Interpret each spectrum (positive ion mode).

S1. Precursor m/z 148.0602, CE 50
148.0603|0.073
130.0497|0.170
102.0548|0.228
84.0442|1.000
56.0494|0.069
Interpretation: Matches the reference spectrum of glutamic acid. Formula C5H9NO4, ion [M+H]+, structure NC(CCC(=O)O)C(=O)O. Class: Organic acids and derivatives > Carboxylic acids and derivatives. Retention time: 11.0 min.
Assigned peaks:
- 148.0603 = C5H10NO4+ precursor
- 130.0497 = C5H8NO3+ (H2O lost)
- 102.0548 = C4H8NO2+ (CH2O2 lost)
- 84.0442 = C4H6NO+ (CH2O2 + H2O lost)
- 56.0494 = C3H6N+ (C2H4O4 lost)

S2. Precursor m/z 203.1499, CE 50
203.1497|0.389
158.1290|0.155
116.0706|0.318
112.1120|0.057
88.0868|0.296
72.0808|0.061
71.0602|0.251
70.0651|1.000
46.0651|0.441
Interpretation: Ion C8H19N4O2+, likely [M+H]+ of C8H18N4O2; structure open. Likely class: Carboxylic acids and derivatives. Confidence 0.99. Retention time: 10.9 min.
Assigned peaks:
- 203.1497 = C8H19N4O2+ precursor
- 158.1290 = C7H16N3O+ (CH3NO lost)
- 116.0706 = C5H10NO2+ (C3H9N3 lost)
- 112.1120 = C7H14N+ (CH5N3O2 lost)
- 88.0868 = C3H10N3+
- 72.0808 = C4H10N+
- 71.0602 = C3H7N2+
- 70.0651 = C4H8N+
- 46.0651 = C2H8N+

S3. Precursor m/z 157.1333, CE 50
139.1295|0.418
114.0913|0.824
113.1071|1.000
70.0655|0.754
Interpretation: Ion C8H17N2O+, likely [M+H]+ of C8H16N2O; structure open. Confidence 0.91. Retention time: 10.6 min.
Assigned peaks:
- 114.0913 = C6H12NO+ (C2H5N lost)
- 113.1071 = C6H13N2+ (C2H4O lost)
- 70.0655 = C4H8N+ (C4H9NO lost)

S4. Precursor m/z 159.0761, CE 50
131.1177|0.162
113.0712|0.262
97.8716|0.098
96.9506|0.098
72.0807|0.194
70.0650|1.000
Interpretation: Ion C6H11N2O3+, likely [M+H]+ of C6H10N2O3; structure open. Confidence 0.92. Retention time: 10.8 min.
Structure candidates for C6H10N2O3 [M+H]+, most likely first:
- 6-methyl-2-oxo-1,3-diazinane-4-carboxylic acid, CC1CC(C(=O)O)NC(=O)N1 21%
- 2-oxo-1,3-diazepane-4-carboxylic acid, O=C1NCCCC(C(=O)O)N1 4%
- none of these 75%
Assigned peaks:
- 113.0712 = C5H9N2O+ (CH2O2 lost)
- 72.0807 = C4H10N+ (C2HNO3 lost)
- 70.0650 = C4H8N+ (C2H3NO3 lost)

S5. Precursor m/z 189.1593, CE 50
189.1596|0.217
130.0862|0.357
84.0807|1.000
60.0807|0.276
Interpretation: Nepsilon,nepsilon,nepsilon-trimethyllysine, C9H20N2O2, [M+H]+, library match (level 2). SMILES C[N+](C)(C)CCCCC(N)C(=O)[O-]. Belongs to Carboxylic acids and derivatives. Retention time: 12.2 min.
Assigned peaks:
- 189.1596 = C9H21N2O2+ precursor
- 130.0862 = C6H12NO2+ (C3H9N lost)
- 84.0807 = C5H10N+
- 60.0807 = C3H10N+ protonated trimethylamine

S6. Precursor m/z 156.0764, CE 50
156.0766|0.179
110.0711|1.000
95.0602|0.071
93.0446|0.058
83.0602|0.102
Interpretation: [M+H]+ of histidine (C6H9N3O2); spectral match. NC(Cc1cnc[nH]1)C(=O)O. Retention time: 12.1 min.
Assigned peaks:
- 156.0766 = C6H10N3O2+ precursor
- 110.0711 = C5H8N3+ histidine immonium
- 95.0602 = C5H7N2+ (CH3NO2 lost)
- 93.0446 = C5H5N2+ (CH5NO2 lost)
- 83.0602 = C4H7N2+ from *Cc1cnc[nH]1

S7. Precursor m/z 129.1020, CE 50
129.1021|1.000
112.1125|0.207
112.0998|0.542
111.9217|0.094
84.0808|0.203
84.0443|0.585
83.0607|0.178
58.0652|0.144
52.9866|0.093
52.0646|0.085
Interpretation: The ion is C6H13N2O+. Possibly formed in the source. Confidence 0.99. Retention time: 11.0 min.
Assigned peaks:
- 129.1021 = C6H13N2O+ precursor
- 84.0808 = C5H10N+ (CH3NO lost)
- 84.0443 = C4H6NO+ (C2H7N lost)
- 83.0607 = C4H7N2+ (C2H6O lost)
- 58.0652 = C3H8N+ (C3H5NO lost)

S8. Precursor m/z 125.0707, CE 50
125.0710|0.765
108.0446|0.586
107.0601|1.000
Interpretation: Ion C6H9N2O+, likely [M+H]+ of C6H8N2O; structure open. Confidence 0.96. Retention time: 10.6 min.
Structure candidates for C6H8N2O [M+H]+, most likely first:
- 2,4-diaminophenol, Nc1ccc(O)c(N)c1 21%
- none of these 79%
Assigned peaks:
- 125.0710 = C6H9N2O+ precursor
- 108.0446 = C6H6NO+ (NH3 lost)
- 107.0601 = C6H7N2+ (H2O lost)

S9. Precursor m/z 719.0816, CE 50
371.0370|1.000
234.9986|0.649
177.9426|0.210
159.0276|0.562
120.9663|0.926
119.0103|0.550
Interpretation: The ion is C20H26N8NaO16P2+. Confidence 0.98. Retention time: 11.9 min.
Assigned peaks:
- 177.9426 = CH3NNaO4P2+
- 119.0103 = C5H4NaO2+

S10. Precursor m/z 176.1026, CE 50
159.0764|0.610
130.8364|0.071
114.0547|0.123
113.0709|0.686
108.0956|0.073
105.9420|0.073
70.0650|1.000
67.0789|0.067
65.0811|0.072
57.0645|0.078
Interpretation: Best structure, with high confidence: Citrulline, NC(=O)NCCCC(N)C(=O)O (C6H13N3O3, [M+H]+). Likely class: Carboxylic acids and derivatives. Confidence 0.93. Retention time: 10.8 min.
Structure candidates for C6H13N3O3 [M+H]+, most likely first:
- Citrulline, NC(=O)NCCCC(N)C(=O)O 93%
- none of these 7%
Assigned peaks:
- 159.0764 = C6H11N2O3+ (NH3 lost)
- 114.0547 = C5H8NO2+ (CH6N2O lost)
- 113.0709 = C5H9N2O+ (CH5NO2 lost)
- 70.0650 = C4H8N+

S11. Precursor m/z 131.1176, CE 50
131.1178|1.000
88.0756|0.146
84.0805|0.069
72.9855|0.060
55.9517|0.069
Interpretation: The ion is C6H15N2O+. Possibly formed in the source. Confidence 0.99. Retention time: 11.4 min.
Assigned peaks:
- 131.1178 = C6H15N2O+ precursor
- 88.0756 = C4H10NO+ (C2H5N lost)
- 84.0805 = C5H10N+ (CH5NO lost)

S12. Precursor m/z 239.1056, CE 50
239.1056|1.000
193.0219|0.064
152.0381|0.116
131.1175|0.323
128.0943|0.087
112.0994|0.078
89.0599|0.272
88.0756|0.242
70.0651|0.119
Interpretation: Best structure, with high confidence: 4-(2-Hydroxyethyl)-1-piperazineethanesulfonic acid, O=S(=O)(O)CCN1CCN(CCO)CC1 (C8H18N2O4S, [M+H]+). Likely class: Diazinanes. Confidence 0.94. Retention time: 11.0 min.
Structure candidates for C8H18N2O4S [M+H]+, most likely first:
- 4-(2-Hydroxyethyl)-1-piperazineethanesulfonic acid, O=S(=O)(O)CCN1CCN(CCO)CC1 94%
- none of these 6%
Assigned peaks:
- 239.1056 = C8H19N2O4S+ precursor
- 152.0381 = C4H10NO3S+ (C4H9NO lost)
- 131.1175 = C6H15N2O+ from *N1CCN(CCO)CC1
- 89.0599 = C4H9O2+
- 88.0756 = C4H10NO+
- 70.0651 = C4H8N+

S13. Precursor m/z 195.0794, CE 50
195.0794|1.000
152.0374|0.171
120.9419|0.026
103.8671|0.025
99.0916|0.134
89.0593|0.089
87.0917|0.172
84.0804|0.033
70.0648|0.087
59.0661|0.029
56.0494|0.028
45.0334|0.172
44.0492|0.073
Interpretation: The ion is C6H15N2O3S+. Confidence 1.00. Retention time: 10.7 min.
Assigned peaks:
- 195.0794 = C6H15N2O3S+ precursor
- 152.0374 = C4H10NO3S+ (C2H5N lost)
- 99.0916 = C5H11N2+ (CH4O3S lost)
- 89.0593 = C4H9O2+
- 87.0917 = C4H11N2+
- 84.0804 = C5H10N+
- 70.0648 = C4H8N+
- 56.0494 = C3H6N+
- 45.0334 = C2H5O+
- 44.0492 = C2H6N+

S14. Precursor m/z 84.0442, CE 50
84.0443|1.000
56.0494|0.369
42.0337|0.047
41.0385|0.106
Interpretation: The ion is C4H6NO+. Possibly formed in the source. Confidence 1.00. Retention time: 11.0 min.
Assigned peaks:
- 84.0443 = C4H6NO+ precursor
- 56.0494 = C3H6N+ (CO lost)
- 42.0337 = C2H4N+ (C2H2O lost)
- 41.0385 = C3H5+ (HNCO lost)

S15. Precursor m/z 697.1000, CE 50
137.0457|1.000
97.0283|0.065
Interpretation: The ion is C20H27N8O16P2+. Likely class: Purine nucleotides. Confidence 0.99. Retention time: 11.9 min.
Structure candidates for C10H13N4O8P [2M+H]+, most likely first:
- Inosine-5'-monophosphate, O=c1nc[nH]c2c1ncn2C1OC(COP(=O)(O)O)C(O)C1O 30%
- none of these 70%
Assigned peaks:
- 137.0457 = C5H5N4O+
- 97.0283 = C5H5O2+

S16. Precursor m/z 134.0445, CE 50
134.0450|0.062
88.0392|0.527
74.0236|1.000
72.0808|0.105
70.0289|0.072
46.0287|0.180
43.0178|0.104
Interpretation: [M+H]+, C4H7NO4, NC(CC(=O)O)C(=O)O, Aspartic acid [level 2]. Class: Organic acids and derivatives > Carboxylic acids and derivatives. Retention time: 11.9 min.
Assigned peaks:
- 134.0450 = C4H8NO4+ precursor
- 88.0392 = C3H6NO2+ (CH2O2 lost)
- 74.0236 = C2H4NO2+ (C2H4O2 lost)
- 70.0289 = C3H4NO+ (CH2O2 + H2O lost)
- 46.0287 = CH4NO+ (C3H4O3 lost)
- 43.0178 = C2H3O+ (C2H5NO3 lost)

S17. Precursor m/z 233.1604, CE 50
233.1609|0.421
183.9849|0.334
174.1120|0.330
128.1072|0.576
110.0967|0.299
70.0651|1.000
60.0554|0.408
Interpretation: Ion C9H21N4O3+, likely [M+H]+ of C9H20N4O3; structure open. Likely class: Carboxylic acids and derivatives. Confidence 0.99. Retention time: 11.0 min.
Assigned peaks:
- 233.1609 = C9H21N4O3+ precursor
- 174.1120 = C8H16NO3+ (CH5N3 lost)
- 128.1072 = C7H14NO+
- 110.0967 = C7H12N+
- 70.0651 = C4H8N+

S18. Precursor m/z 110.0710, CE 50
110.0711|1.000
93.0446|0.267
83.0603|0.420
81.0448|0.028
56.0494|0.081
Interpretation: The ion is C5H8N3+. Possibly formed in the source. Confidence 1.00. Retention time: 12.1 min.
Assigned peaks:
- 110.0711 = C5H8N3+ precursor
- 93.0446 = C5H5N2+ (NH3 lost)
- 83.0603 = C4H7N2+ (HCN lost)
- 81.0448 = C4H5N2+ (CH3N lost)
- 56.0494 = C3H6N+ (C2H2N2 lost)

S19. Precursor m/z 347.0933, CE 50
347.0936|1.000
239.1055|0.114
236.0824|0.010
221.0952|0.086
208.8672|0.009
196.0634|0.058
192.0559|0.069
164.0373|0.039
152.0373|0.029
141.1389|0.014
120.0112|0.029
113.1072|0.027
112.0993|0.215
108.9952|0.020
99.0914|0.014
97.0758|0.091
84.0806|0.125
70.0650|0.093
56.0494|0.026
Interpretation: Ion C10H23N2O7S2+, likely [M+H]+ of C10H22N2O7S2; structure open. Confidence 0.97. Retention time: 11.3 min.
Structure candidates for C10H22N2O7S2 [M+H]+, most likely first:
- O=S(=O)(O)CCOCCN1CCN(CCS(=O)(=O)O)CC1 (in silico) 21%
- O=S(=O)(O)CCOS(=O)(=O)CCN1CCN(CCO)CC1 5%
- none of these 74%
Assigned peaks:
- 347.0936 = C10H23N2O7S2+ precursor
- 239.1055 = C8H19N2O4S+
- 221.0952 = C8H17N2O3S+
- 196.0634 = C6H14NO4S+
- 164.0373 = C5H10NO3S+
- 152.0373 = C4H10NO3S+
- 141.1389 = C8H17N2+
- 120.0112 = C3H6NO2S+
- 113.1072 = C6H13N2+
- 108.9952 = C2H5O3S+
- 99.0914 = C5H11N2+
- 97.0758 = C5H9N2+
- 84.0806 = C5H10N+
- 70.0650 = C4H8N+
- 56.0494 = C3H6N+

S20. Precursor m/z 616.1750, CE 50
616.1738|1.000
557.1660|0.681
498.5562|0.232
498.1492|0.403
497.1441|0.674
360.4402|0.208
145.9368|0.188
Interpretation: Not annotated. Retention time: 10.9 min.

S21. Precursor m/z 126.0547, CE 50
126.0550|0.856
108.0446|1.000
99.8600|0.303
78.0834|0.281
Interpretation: The ion is C6H8NO2+. Possibly formed in the source. Confidence 0.98. Retention time: 10.7 min.
Assigned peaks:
- 126.0550 = C6H8NO2+ precursor
- 108.0446 = C6H6NO+ (H2O lost)

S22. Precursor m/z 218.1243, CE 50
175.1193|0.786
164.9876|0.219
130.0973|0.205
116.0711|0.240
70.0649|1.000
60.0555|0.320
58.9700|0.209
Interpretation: Ion C7H16N5O3+, likely [M+H]+ of C7H15N5O3; structure open. Likely class: Carboxylic acids and derivatives. Confidence 0.97. Retention time: 11.0 min.
Structure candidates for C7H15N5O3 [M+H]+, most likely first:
- carbamoyl 2-amino-5-(diaminomethylideneamino)pentanoate, NC(=O)OC(=O)C(N)CCCN=C(N)N 13%
- NC(=O)NC(CCCN=C(N)N)C(=O)O 9%
- none of these 78%
Assigned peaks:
- 175.1193 = C6H15N4O2+ (HNCO lost)
- 130.0973 = C5H12N3O+ (C2H4N2O2 lost)
- 116.0711 = C5H10NO2+
- 70.0649 = C4H8N+

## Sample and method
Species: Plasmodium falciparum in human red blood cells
MS platform: Thermo Orbitrap Exploris 240
Time: 8 h
Strain: PfD7-GFP
Dose: 41 µM
Health: infected
Material: red blood cells
This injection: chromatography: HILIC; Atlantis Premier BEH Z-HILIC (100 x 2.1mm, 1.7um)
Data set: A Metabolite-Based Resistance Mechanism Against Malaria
